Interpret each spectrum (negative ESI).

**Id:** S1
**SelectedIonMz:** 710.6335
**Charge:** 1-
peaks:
91.977;0.352
267.235;0.568 C17H31O2-
328.880;0.125
364.357;0.148 C24H46NO-
365.341;0.342 C24H45O2-
408.386;0.664 C26H50NO2-
420.385;0.623 C27H50NO2-
628.602;0.217
657.316;0.128
664.627;1.000 C42H82NO4-
Interpretation: The ion is C43H84NO6-. Another ion of the same compound would help confirm this. Observed at 949 s. Collision energy 27.5.

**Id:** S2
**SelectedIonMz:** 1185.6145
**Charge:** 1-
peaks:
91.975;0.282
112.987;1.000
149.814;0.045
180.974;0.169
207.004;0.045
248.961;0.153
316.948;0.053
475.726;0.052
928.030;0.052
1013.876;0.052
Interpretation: Unknown. Observed at 963 s. Collision energy 27.5.

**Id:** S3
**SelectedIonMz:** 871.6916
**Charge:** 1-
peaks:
78.959;0.128 O3P-
91.976;0.218
168.044;0.409 C4H11NO4P-
279.234;0.102 C18H31O2-
280.236;0.080
445.095;0.031
633.443;0.030
797.655;1.000 C46H90N2O6P-
797.805;0.040
Interpretation: C49H96N2O8P-; most likely C47H93N2O6P as [M+CH3COO]-. No structure assigned. Observed at 895 s. Collision energy 27.5.

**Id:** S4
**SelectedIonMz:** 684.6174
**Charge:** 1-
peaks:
91.973;0.177
255.234;0.125 C16H31O2-
267.233;0.648 C17H31O2-
338.345;0.173 C22H44NO-
339.329;0.377 C22H43O2-
380.357;0.156 C24H46NO2-
382.368;0.681 C24H48NO2-
394.370;0.652 C25H48NO2-
602.589;0.133 C40H76NO2-
638.609;1.000 C40H80NO4-
Interpretation: The ion is C41H82NO6-. Likely class: Sphingolipids. Observed at 957 s. Collision energy 27.5.

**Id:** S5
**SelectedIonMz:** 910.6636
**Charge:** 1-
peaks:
91.974;0.364
98.923;0.099
112.987;1.000 C2F3O2-
534.379;0.101
Interpretation: Lipid HexCer 41:1;O2 (C47H91NO8, [M+CF3COO]-); chains and positions are not fixed. Another ion of the same compound would help confirm this. Observed at 975 s. Collision energy 27.5.

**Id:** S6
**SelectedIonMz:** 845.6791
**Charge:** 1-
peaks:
78.959;0.111 O3P-
168.044;0.445 C4H11NO4P-
785.654;1.000 C45H90N2O6P-
Interpretation: Level 3: SM 41:1;O2 | C46H93N2O6P | [M+HCOO]-. Only the total of carbons and double bonds is known. Observed at 972 s. Collision energy 27.5.

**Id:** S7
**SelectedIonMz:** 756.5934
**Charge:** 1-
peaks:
279.233;1.000 C18H31O2-
476.351;0.034
494.361;0.075 C25H53NO6P-
Interpretation: C43H83NO7P-; most likely C43H84NO7P as [M-H]-. No structure assigned. Likely class: Glycerophospholipids. Observed at 929 s. Collision energy 27.5.

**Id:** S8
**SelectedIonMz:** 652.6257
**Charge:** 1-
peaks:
255.233;0.143 C16H31O2-
267.233;0.768 C17H31O2-
352.360;0.292 C23H46NO-
353.343;0.470 C23H45O2-
378.374;0.189 C25H48NO-
394.368;0.241 C25H48NO2-
396.385;1.000 C25H50NO2-
408.385;0.924 C26H50NO2-
616.606;0.161 C41H78NO2-
652.625;0.465 precursor
Interpretation: The ion is C41H82NO4-. Likely class: Sphingolipids. Observed at 1004 s. Collision energy 27.5.

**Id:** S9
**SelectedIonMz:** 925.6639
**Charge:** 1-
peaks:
112.987;1.000 C2H2NaO4-
797.655;0.161
Interpretation: The ion is C49H95N2NaO10P-. Another ion of the same compound would help confirm this. Observed at 887 s. Collision energy 27.5.

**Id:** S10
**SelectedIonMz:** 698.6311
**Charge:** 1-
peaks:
91.973;0.352
91.979;0.220
267.234;0.556 C17H31O2-
352.357;0.144
353.344;0.425 C23H45O2-
394.366;0.129
396.386;0.504 C25H50NO2-
408.386;0.599 C26H50NO2-
443.975;0.113
652.625;1.000 C41H82NO4-
Interpretation: The ion is C42H84NO6-. Likely class: Sphingolipids. Observed at 1005 s. Collision energy 27.5.

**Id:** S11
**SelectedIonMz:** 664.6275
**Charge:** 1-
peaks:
91.978;0.174
267.233;0.900 C17H31O2-
364.359;0.250 C24H46NO-
365.342;0.521 C24H45O2-
390.375;0.193 C26H48NO-
406.370;0.323 C26H48NO2-
408.385;0.988 C26H50NO2-
420.385;1.000 C27H50NO2-
628.606;0.244 C42H78NO2-
664.627;0.463 precursor
Interpretation: The ion is C42H82NO4-. Likely class: Sphingolipids. Observed at 949 s. Collision energy 27.5.

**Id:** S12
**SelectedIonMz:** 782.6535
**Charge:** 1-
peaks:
59.014;0.837 C2H3O2-
71.014;0.614 C3H3O2-
89.025;1.000 C3H5O3-
91.974;0.096
101.026;0.749 C4H5O3-
113.026;0.371 C5H5O3-
119.037;0.525 C4H7O4-
364.359;0.326 C24H46NO-
380.353;0.098 C24H46NO2-
620.600;0.908 C40H78NO3-
Interpretation: Lipid HexCer 40:1;O2 (C46H89NO8, [M-H]-); chains and positions are not fixed. Observed at 929 s. Collision energy 27.5.

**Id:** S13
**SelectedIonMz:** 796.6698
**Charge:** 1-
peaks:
59.014;0.861 C2H3O2-
71.014;0.566 C3H3O2-
89.025;1.000 C3H5O3-
91.974;0.187
101.026;0.663 C4H5O3-
113.026;0.419
119.036;0.429 C4H7O4-
353.343;0.141 C23H45O2-
378.375;0.352 C25H48NO-
634.613;0.797 C41H80NO3-
Interpretation: C47H90NO8-; most likely C47H91NO8 as [M-H]-. No structure assigned. Observed at 975 s. Collision energy 27.5.

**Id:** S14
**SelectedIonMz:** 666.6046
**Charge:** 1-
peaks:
91.974;0.190
152.997;0.111
237.223;0.213 C16H29O-
241.218;0.218 C15H29O2-
263.238;0.180 C18H31O-
321.316;0.105 C22H41O-
338.343;0.094 C22H44NO-
364.358;0.649 C24H46NO-
590.588;0.171 C39H76NO2-
620.599;1.000 C40H78NO3-
Interpretation: The ion is C41H80NO5-. Likely class: Sphingolipids. Observed at 1007 s. Collision energy 27.5.

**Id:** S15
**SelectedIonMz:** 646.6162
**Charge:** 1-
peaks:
237.223;0.299 C16H29O-
263.238;0.243 C18H31O-
347.332;0.233 C24H43O-
364.359;0.204 C24H46NO-
365.343;0.154 C24H45O2-
390.375;1.000 C26H48NO-
406.370;0.157 C26H48NO2-
614.589;0.114 C41H76NO2-
616.604;0.180 C41H78NO2-
646.615;0.376 precursor
Interpretation: The ion is C42H80NO3-. Observed at 995 s. Collision energy 27.5.

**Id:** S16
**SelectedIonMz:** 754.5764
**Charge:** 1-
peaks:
279.233;1.000 C18H31O2-
492.348;0.071 C25H51NO6P-
Interpretation: Lipid PE O-38:3 (C43H82NO7P, [M-H]-); chains and positions are not fixed. Observed at 907 s. Collision energy 27.5.

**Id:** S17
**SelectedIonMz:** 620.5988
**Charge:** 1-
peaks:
237.223;0.329 C16H29O-
263.238;0.231 C18H31O-
321.317;0.278 C22H41O-
338.343;0.240 C22H44NO-
339.327;0.138 C22H43O2-
364.359;1.000 C24H46NO-
380.354;0.170 C24H46NO2-
572.577;0.118 C39H74NO-
590.590;0.187 C39H76NO2-
620.600;0.443 precursor
Interpretation: C40H79NO3, [M-H]-: Cer 40:1;O2 or an isomer (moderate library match). Sum composition; the individual chains are not resolved. Possibly an in-source product of S14. Observed at 1007 s. Collision energy 27.5.

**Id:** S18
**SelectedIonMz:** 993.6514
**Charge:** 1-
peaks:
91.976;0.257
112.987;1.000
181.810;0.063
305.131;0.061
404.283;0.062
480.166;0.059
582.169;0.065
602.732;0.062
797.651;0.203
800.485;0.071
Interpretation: No annotation. Observed at 911 s. Collision energy 27.5.

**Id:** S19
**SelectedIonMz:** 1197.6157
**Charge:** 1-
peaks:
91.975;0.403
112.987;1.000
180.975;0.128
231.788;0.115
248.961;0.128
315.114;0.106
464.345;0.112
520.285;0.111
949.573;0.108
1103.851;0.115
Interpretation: Unknown. Observed at 935 s. Collision energy 27.5.

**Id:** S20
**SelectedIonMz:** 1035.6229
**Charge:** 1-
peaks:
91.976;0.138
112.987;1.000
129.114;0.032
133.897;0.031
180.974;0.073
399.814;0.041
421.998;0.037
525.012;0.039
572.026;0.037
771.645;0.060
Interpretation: No annotation. Observed at 914 s. Collision energy 27.5.

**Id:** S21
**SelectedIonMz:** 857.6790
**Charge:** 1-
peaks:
60.990;0.082
78.960;0.122 O3P-
91.978;0.267
168.044;0.535 C4H11NO4P-
348.254;0.099 C21H34NO3-
783.641;0.171 C45H88N2O6P-
797.656;1.000 C46H90N2O6P-
Interpretation: [M+HCOO]- of SM 42:2;O2, C47H93N2O6P (rule-based lipid annotation). Only the total of carbons and double bonds is known. Observed at 872 s. Collision energy 27.5.

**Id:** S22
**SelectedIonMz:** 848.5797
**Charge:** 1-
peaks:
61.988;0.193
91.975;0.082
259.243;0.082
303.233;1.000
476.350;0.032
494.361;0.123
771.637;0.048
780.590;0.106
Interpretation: The ion is C46H84NNaO9P-. Likely class: Glycerophospholipids. Another ion of the same compound would help confirm this. Observed at 910 s. Collision energy 27.5.

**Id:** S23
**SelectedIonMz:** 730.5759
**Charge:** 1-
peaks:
91.972;0.056
91.978;0.095
281.249;1.000 C18H33O2-
466.330;0.078 C23H49NO6P-
730.576;0.054 precursor
Interpretation: C41H81NO7P-; most likely C41H82NO7P as [M-H]-. No structure assigned. Likely class: Glycerophospholipids. Observed at 895 s. Collision energy 27.5.

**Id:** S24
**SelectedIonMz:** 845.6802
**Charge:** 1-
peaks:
78.959;0.061 O3P-
91.975;0.235
168.045;0.359 C4H11NO4P-
177.117;0.058
254.857;0.052
474.322;0.054 C21H49NO8P-
569.411;0.058
643.808;0.054
785.655;1.000 C45H90N2O6P-
815.836;0.065
Interpretation: [M+HCOO]- of SM 41:1;O2, C46H93N2O6P (rule-based lipid annotation). Sum composition; the individual chains are not resolved. Observed at 951 s. Collision energy 27.5.

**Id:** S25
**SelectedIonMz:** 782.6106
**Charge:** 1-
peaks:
74.949;0.074
85.986;0.081
91.975;0.407
182.861;0.080
270.976;0.080
305.249;1.000 C20H33O2-
333.281;0.334 C22H37O2-
339.104;0.076
526.199;0.104
619.417;0.122
Interpretation: C45H85NO7P-; most likely C45H86NO7P as [M-H]-. No structure assigned. Likely class: Glycerophospholipids. Observed at 953 s. Collision energy 27.5.

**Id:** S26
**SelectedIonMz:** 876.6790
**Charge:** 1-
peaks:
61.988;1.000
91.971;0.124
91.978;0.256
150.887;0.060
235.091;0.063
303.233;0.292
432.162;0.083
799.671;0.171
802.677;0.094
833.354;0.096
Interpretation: No annotation. Observed at 1008 s. Collision energy 27.5.

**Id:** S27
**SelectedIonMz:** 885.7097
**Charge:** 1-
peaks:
78.960;0.146 O3P-
91.977;0.300
168.045;0.335
714.402;0.083
825.687;1.000 C48H94N2O6P-
Interpretation: Level 3: SM 44:2;O2 | C49H97N2O6P | [M+HCOO]-. Sum composition; the individual chains are not resolved. Observed at 995 s. Collision energy 27.5.

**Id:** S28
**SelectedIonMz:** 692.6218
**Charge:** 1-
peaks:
237.223;0.210 C16H29O-
263.239;0.199 C18H31O-
347.332;0.122 C24H43O-
364.359;0.158 C24H46NO-
365.342;0.142 C24H45O2-
390.375;0.608 C26H48NO-
406.369;0.122 C26H48NO2-
614.586;0.128
616.603;0.168 C41H78NO2-
646.615;1.000 C42H80NO3-
Interpretation: The ion is C43H82NO5-. Likely class: Sphingolipids. Observed at 994 s. Collision energy 27.5.

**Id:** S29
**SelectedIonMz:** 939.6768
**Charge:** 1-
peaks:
91.975;0.281
127.003;1.000 C3H4NaO4-
308.957;0.107
566.871;0.094
789.690;0.093
797.655;0.344
Interpretation: The ion is C50H97N2NaO10P-. Another ion of the same compound would help confirm this. Observed at 892 s. Collision energy 27.5.

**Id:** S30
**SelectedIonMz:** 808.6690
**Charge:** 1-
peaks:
59.014;0.764 C2H3O2-
71.014;0.590 C3H3O2-
89.025;1.000 C3H5O3-
91.974;0.121
101.026;0.723 C4H5O3-
113.026;0.413 C5H5O3-
119.036;0.473 C4H7O4-
365.342;0.110 C24H45O2-
390.375;0.318 C26H48NO-
646.615;0.734 C42H80NO3-
Interpretation: C48H90NO8-; most likely C48H91NO8 as [M-H]-. No structure assigned. Observed at 921 s. Collision energy 27.5.

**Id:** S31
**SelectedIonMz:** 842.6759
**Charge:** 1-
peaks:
59.014;0.508 C2H3O2-
71.014;0.396 C3H3O2-
89.025;0.713 C3H5O3-
101.026;0.523 C4H5O3-
113.026;0.298 C5H5O3-
119.036;0.492 C4H7O4-
353.342;0.091 C23H45O2-
378.374;0.152 C25H48NO-
634.615;1.000 C41H80NO3-
796.675;0.101 C47H90NO8-
Interpretation: The ion is C48H92NO10-. Observed at 975 s. Collision energy 27.5.

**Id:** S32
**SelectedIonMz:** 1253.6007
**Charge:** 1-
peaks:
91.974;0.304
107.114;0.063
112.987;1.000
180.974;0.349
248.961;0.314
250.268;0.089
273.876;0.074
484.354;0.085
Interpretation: Not annotated. Observed at 964 s. Collision energy 27.5.

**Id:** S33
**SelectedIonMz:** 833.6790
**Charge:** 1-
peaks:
78.959;0.098 O3P-
85.966;0.047
91.974;0.097
91.979;0.037
168.044;0.413 C4H11NO4P-
773.654;1.000 C44H90N2O6P-
Interpretation: Level 3: SM 40:0;O2 | C45H93N2O6P | [M+HCOO]-. Only the total of carbons and double bonds is known. Observed at 951 s. Collision energy 27.5.

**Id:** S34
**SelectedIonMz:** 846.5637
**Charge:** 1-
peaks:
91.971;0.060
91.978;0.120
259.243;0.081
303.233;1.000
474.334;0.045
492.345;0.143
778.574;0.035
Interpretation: Lipid PE O-40:5 (C45H82NO7P, [M-H+HCOONa]-); chains and positions are not fixed. Another ion of the same compound would help confirm this. Observed at 888 s. Collision energy 27.5.

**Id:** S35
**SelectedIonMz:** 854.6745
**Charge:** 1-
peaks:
71.014;0.421 C3H3O2-
89.025;0.671 C3H5O3-
101.025;0.582 C4H5O3-
113.026;0.271 C5H5O3-
119.036;0.379 C4H7O4-
179.057;0.078 C6H11O6-
365.341;0.100
390.377;0.168 C26H48NO-
646.614;1.000 C42H80NO3-
808.661;0.086
Interpretation: The ion is C49H92NO10-. Observed at 920 s. Collision energy 27.5.

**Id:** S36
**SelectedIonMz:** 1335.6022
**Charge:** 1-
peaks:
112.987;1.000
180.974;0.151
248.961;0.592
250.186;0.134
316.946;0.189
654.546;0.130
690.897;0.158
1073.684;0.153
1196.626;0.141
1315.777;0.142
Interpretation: Unknown. Observed at 1005 s. Collision energy 27.5.

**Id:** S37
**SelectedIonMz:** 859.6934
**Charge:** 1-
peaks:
78.960;0.092 O3P-
91.974;0.083
168.044;0.317 C4H11NO4P-
799.671;1.000 C46H92N2O6P-
Interpretation: [M+HCOO]- of SM 42:1;O2, C47H95N2O6P (rule-based lipid annotation). Observed at 995 s. Collision energy 27.5.

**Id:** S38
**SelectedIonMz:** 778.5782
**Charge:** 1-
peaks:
259.243;0.087 C19H31-
303.233;1.000 C20H31O2-
474.335;0.052 C25H49NO5P-
492.346;0.156 C25H51NO6P-
Interpretation: C45H81NO7P-; most likely C45H82NO7P as [M-H]-. No structure assigned. Likely class: Glycerophospholipids. Observed at 885 s. Collision energy 27.5.

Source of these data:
Organism or sample type: Mus musculus
Mass spectrometer: Thermo Q Exactive Orbitrap
Medium: control diet
Material: blood plasma
Treatment: dimethyl fumarate
Sample: chromatography: Reversed phase; Thermo Acclaim C30 (150 x 2.1mm,3um); diet: ctrl; sample source: Plasma
Project: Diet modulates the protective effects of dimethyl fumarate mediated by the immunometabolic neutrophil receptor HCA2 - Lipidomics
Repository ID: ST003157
